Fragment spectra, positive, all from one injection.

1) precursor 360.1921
126.0550 : 8 "C6H8NO2+"
130.0653 : 49 "C9H8N+"
148.0606 : 14 "C5H10NO4+"
184.1336 : 8 "C10H18NO2+"
213.1237 : 61 "C10H17N2O3+"
229.1555 : 9 "C11H21N2O3+"
263.1394 : 100 "C14H19N2O3+ loss of C5H7NO"
313.1299 : 17
342.1817 : 14 "C19H24N3O3+ loss of H2O"
360.1921 : 66 "C19H26N3O4+ precursor"
The ion is C19H26N3O4+. Estimated probability 1.00. tR 239 s.

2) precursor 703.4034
211.1445 : 10 "C11H19N2O2+"
213.0872 : 26 "C9H13N2O4+"
326.1714 : 100 "C15H24N3O5+"
397.2456 : 10 "C19H33N4O5+"
411.2605 : 39
425.2395 : 26 "C20H33N4O6+"
439.2558 : 39 "C21H35N4O6+"
510.3290 : 23 "C25H44N5O6+"
538.3235 : 10 "C26H44N5O7+"
703.4046 : 9 "C35H55N6O9+ precursor"
Likely formula C35H54N6O9 ([M+H]+, ion C35H55N6O9+). Estimated probability 0.98. tR 243 s.

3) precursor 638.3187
120.0808 : 76
183.1492 : 69 "C10H19N2O+"
211.1443 : 91 "C11H19N2O2+"
217.1338 : 75 "C13H17N2O+"
245.1287 : 81 "C14H17N2O2+"
263.1026 : 46 "C13H15N2O4+"
360.1556 : 100 "C18H22N3O5+"
473.2397 : 45 "C24H33N4O6+"
525.2346 : 81 "C27H33N4O7+"
638.3195 : 50 "C33H44N5O8+ precursor"
Likely formula C33H43N5O8 ([M+H]+, ion C33H44N5O8+). Estimated probability 1.00. tR 243 s.
Ranked candidates for C33H43N5O8 [M+H]+: CCC(C)C(N)C(=O)N1CCCC1C(=O)NC(Cc1ccccc1)C(=O)NC(CC(=O)O)C(=O)NC(Cc1ccccc1)C(=O)O (in silico), p=0.11; CC(C)CC(N)C(=O)N1CCCC1C(=O)NC(Cc1ccccc1)C(=O)NC(CC(=O)O)C(=O)NC(Cc1ccccc1)C(=O)O (in silico), p=0.08; something else, p=0.81

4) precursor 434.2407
112.0870 : 4 "C5H10N3+"
115.0868 : 4 "C5H11N2O+"
116.0706 : 6 "C5H10NO2+"
120.0808 : 8
158.0926 : 25 "C6H12N3O2+"
175.1190 : 10 "C6H15N4O2+"
232.1334 : 7 "C14H18NO2+"
375.1915 : 2 "C20H27N2O5+ loss of CH5N3"
416.2286 : 2 "C21H30N5O4+ loss of H2O"
434.2401 : 100 "C21H32N5O5+ precursor"
Likely formula C21H31N5O5 ([M+H]+, ion C21H32N5O5+). Estimated probability 0.99. tR 243 s.

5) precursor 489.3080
120.0808 : 27
183.1494 : 38 "C10H19N2O+"
211.1443 : 60 "C11H19N2O2+"
217.1338 : 87 "C13H17N2O+"
245.1287 : 100 "C14H17N2O2+"
245.1861 : 31 "C12H25N2O3+"
342.2391 : 97 "C17H32N3O4+"
343.2425 : 10
358.2129 : 24 "C20H28N3O3+"
489.3074 : 50 "C26H41N4O5+ precursor"
Likely formula C26H40N4O5 ([M+H]+, ion C26H41N4O5+). Estimated probability 1.00. tR 254 s.

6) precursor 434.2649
120.0809 : 54
128.1071 : 9 "C7H14NO+"
162.0915 : 100 "C10H12NO+"
163.0948 : 7
229.1702 : 11 "C15H21N2+"
245.1863 : 10 "C12H25N2O3+"
257.1650 : 17 "C16H21N2O+"
275.1756 : 99 "C16H23N2O2+"
276.1792 : 10
303.1706 : 12 "C17H23N2O3+"
Likely formula C23H35N3O5 ([M+H]+, ion C23H36N3O5+). Estimated probability 0.99. tR 293 s.

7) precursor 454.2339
120.0809 : 64
162.0915 : 100 "C10H12NO+"
163.0948 : 7
263.1545 : 14 "C18H19N2+"
265.1549 : 17 "C14H21N2O3+"
291.1492 : 17 "C19H19N2O+"
307.1655 : 7 "C16H23N2O4+"
309.1599 : 73 "C19H21N2O2+"
310.1635 : 8
337.1551 : 7 "C20H21N2O3+"
Likely formula C25H31N3O5 ([M+H]+, ion C25H32N3O5+). Class: Carboxylic acids and derivatives. Estimated probability 0.97. tR 300 s.
Ranked candidates for C25H31N3O5 [M+H]+: CC(C)C(NC(=O)C(Cc1ccccc1)NC(=O)C(Cc1ccccc1)NCC=O)C(=O)O (in silico), p=0.13; CC(=O)NC(Cc1ccccc1)C(=O)NC(Cc1ccccc1)C(=O)NC(C(=O)O)C(C)C (in silico), p=0.04; something else, p=0.83

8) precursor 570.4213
103.0390 : 100 "C4H7O3+"
131.0703 : 20 "C6H11O3+"
133.0860 : 76 "C6H13O3+"
147.0652 : 20 "C6H11O4+"
163.0966 : 8 "C7H15O4+"
175.0966 : 12 "C8H15O4+"
177.1122 : 31 "C8H17O4+"
207.1228 : 11 "C9H19O5+"
235.1180 : 14 "C10H19O6+"
385.2073 : 17 "C16H33O10+"
Likely formula C28H56O10 ([M+NH4]+, ion C28H60NO10+). Estimated probability 0.99. tR 468 s.
Ranked candidates for C28H56O10 [M+NH4]+: CCCCCCCCOCCOCCOCCOCCOCCOCCOCCOCC(=O)OC(C)(C)C, p=0.06; CCCCCCCCCCCCOCCOCCOCCOCCOCCOCCOCCOCC(=O)O, p=0.06; CCCCCCCCCCCCOC(=O)COCCOCCOCCOCCOCCOCCOCCO (in silico), p=0.03; something else, p=0.85

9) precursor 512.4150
131.0704 : 2
133.0860 : 100 "C6H13O3+"
134.0892 : 3
177.1122 : 28 "C8H17O4+"
195.1228 : 2
221.1386 : 4
239.1490 : 6 "C10H23O6+"
283.1752 : 8 "C12H27O7+"
327.2015 : 42 "C14H31O8+"
328.2052 : 4
Likely formula C26H54O8 ([M+NH4]+, ion C26H58NO8+). Estimated probability 0.96. tR 468 s.
Ranked candidates for C26H54O8 [M+NH4]+: Dodecylheptaglycol, CCCCCCCCCCCCOCCOCCOCCOCCOCCOCCOCCO, p=0.38; CCCCCCCCCCC(C)OCCOCCOCCOCCOCCOCCOCCO (in silico), p=0.04; CCCCCCCC(CCCC)OCCOCCOCCOCCOCCOCCOCCO, p=0.04; something else, p=0.54

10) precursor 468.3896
123.0805 : 2
133.0860 : 100
134.0892 : 4
151.0967 : 2
177.1123 : 35
195.1229 : 11 "C8H19O5+"
221.1381 : 3
239.1492 : 10 "C10H23O6+"
283.1754 : 80 "C12H27O7+"
284.1787 : 6
Likely formula C24H50O7 ([M+NH4]+, ion C24H54NO7+). Estimated probability 0.96. tR 469 s.
Ranked candidates for C24H50O7 [M+NH4]+: Hexaethylene glycol monododecyl ether, CCCCCCCCCCCCOCCOCCOCCOCCOCCOCCO, p=0.30; CCCCCCCCCCC(C)OCCOCCOCCOCCOCCOCCO (in silico), p=0.07; CC(C)CC(C)CC(CC(C)C)OCCOCCOCCOCCOCCOCCO, p=0.07; something else, p=0.56

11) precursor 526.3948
103.0390 : 86 "C4H7O3+"
123.0805 : 16 "C8H11O+"
131.0704 : 18 "C6H11O3+"
133.0860 : 100 "C6H13O3+"
137.0961 : 12 "C9H13O+"
147.0653 : 17 "C6H11O4+"
175.0966 : 12 "C8H15O4+"
177.1123 : 31 "C8H17O4+"
207.1227 : 12 "C9H19O5+"
341.1808 : 30 "C14H29O9+"
Likely formula C26H52O9 ([M+NH4]+, ion C26H56NO9+). Estimated probability 0.95. tR 469 s.

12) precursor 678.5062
109.1013 : 5 "C8H13+"
111.1169 : 3
123.1169 : 3
125.1325 : 1
137.1326 : 2
151.1483 : 2
239.2372 : 2
268.2639 : 2
537.4880 : 100 "C34H65O4+"
538.4914 : 26
[M+H]+ of PE 31:0, C36H72NO8P (rule-based lipid annotation). tR 478 s.

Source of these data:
Organism or sample type: Bacillus sp. BK450
Acquired on: Q Exactive
Study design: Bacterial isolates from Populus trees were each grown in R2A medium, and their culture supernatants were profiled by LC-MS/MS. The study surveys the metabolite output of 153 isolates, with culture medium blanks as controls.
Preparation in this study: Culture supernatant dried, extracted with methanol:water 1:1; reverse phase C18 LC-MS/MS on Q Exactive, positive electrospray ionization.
Sample: extract: methanol-water (1:1); method: C18 reverse phase, positive mode, Q Exactive; strain: Bacillus sp. BK450; material: culture supernatant; medium: R2A
Project: Populus trees 153 microbial isolates
Repository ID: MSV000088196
